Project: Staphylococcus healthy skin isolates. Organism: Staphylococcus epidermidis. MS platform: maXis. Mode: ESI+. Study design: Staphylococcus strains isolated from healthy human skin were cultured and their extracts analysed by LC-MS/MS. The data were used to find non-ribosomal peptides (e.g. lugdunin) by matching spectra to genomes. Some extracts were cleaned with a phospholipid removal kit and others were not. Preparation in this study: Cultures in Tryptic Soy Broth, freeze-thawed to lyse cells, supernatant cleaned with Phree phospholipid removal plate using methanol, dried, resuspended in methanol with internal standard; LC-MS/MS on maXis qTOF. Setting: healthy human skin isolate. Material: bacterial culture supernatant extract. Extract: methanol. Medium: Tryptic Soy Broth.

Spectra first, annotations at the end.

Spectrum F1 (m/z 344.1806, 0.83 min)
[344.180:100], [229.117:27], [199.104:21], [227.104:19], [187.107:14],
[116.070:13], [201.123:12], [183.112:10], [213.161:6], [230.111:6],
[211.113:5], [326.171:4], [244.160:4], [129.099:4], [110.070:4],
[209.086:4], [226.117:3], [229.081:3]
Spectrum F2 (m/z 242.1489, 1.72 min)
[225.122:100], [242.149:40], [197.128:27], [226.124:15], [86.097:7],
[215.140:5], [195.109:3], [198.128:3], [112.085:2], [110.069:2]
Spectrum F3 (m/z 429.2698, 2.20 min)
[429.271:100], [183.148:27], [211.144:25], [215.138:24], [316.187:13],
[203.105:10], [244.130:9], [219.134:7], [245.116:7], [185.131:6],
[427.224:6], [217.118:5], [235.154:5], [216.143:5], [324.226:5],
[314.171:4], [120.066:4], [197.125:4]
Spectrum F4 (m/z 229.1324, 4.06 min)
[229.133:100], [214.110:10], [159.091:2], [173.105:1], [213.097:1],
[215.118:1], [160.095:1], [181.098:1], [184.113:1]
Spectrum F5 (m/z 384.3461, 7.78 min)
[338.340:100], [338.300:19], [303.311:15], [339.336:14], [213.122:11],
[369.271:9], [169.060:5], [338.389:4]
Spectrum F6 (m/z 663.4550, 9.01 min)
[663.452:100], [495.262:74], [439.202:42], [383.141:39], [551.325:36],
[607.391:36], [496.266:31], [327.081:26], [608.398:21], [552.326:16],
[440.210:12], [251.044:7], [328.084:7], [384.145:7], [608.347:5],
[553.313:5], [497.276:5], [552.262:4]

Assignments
F1 (344.1806): Ion C15H26N3O6+, likely [M+H]+ of C15H25N3O6; structure open.
Peak assignments: 110.070 = C5H8N3+; 116.070 = C5H10NO2+; 183.112 = C9H15N2O2+ (C6H11NO4 lost); 187.107 = C8H15N2O3+ (C7H11NO3 lost); 201.123 = C9H17N2O3+ (C6H9NO3 lost); 213.161 = C11H21N2O2+ (C4H5NO4 lost); 226.117 = C10H16N3O3+ (C5H10O3 lost); 227.104 = C10H15N2O4+ (C5H11NO2 lost); 229.081 = C9H13N2O5+ (C6H13NO lost); 229.117 = C10H17N2O4+ (C5H9NO2 lost); 230.111 = C9H16N3O4+ (C6H10O2 lost); 326.171 = C15H24N3O5+ (H2O lost); 344.180 = precursor
F2 (242.1489): The ion is C11H20N3O3+.
Peak assignments: 86.097 = C5H12N+ (C6H8N2O3 lost); 197.128 = C10H17N2O2+ (CH3NO lost); 215.140 = C10H19N2O3+ (HCN lost); 225.122 = C11H17N2O3+ (NH3 lost); 242.149 = precursor
F3 (429.2698): The ion is C20H37N4O6+. Likely class: Polypeptides.
Peak assignments: 120.066 = C4H10NO3+; 183.148 = C10H19N2O+; 185.131 = C14H17+; 197.125 = C5H17N4O4+; 211.144 = C11H19N2O2+; 215.138 = C10H19N2O3+; 217.118 = C9H17N2O4+; 219.134 = C9H19N2O4+; 244.130 = C10H18N3O4+ (C10H19NO2 lost); 324.226 = C17H30N3O3+ (C3H7NO3 lost); 429.271 = precursor
F4 (229.1324): Ion C14H17N2O+, likely [M+H]+ of C14H16N2O; structure open.
Peak assignments: 159.091 = C10H11N2+ (C4H6O lost); 173.105 = C11H13N2+ (C3H4O lost); 184.113 = C13H14N+ (CH3NO lost); 215.118 = C13H15N2O+ (CH2 lost); 229.133 = precursor
F5 (384.3461): The ion is C23H46NO3+.
Peak assignments: 338.340 = C22H44NO+ (CH2O2 lost)
F6 (663.4550): The ion is C42H64O4P+. Likely class: Organic phosphoric acids and derivatives.
Peak assignments: 251.044 = C12H12O4P+; 383.141 = C22H24O4P+; 439.202 = C26H32O4P+; 495.262 = C30H40O4P+ (C12H24 lost); 497.276 = C30H42O4P+ (C12H22 lost); 551.325 = C34H48O4P+ (C8H16 lost); 607.391 = C38H56O4P+ (C4H8 lost); 663.452 = precursor
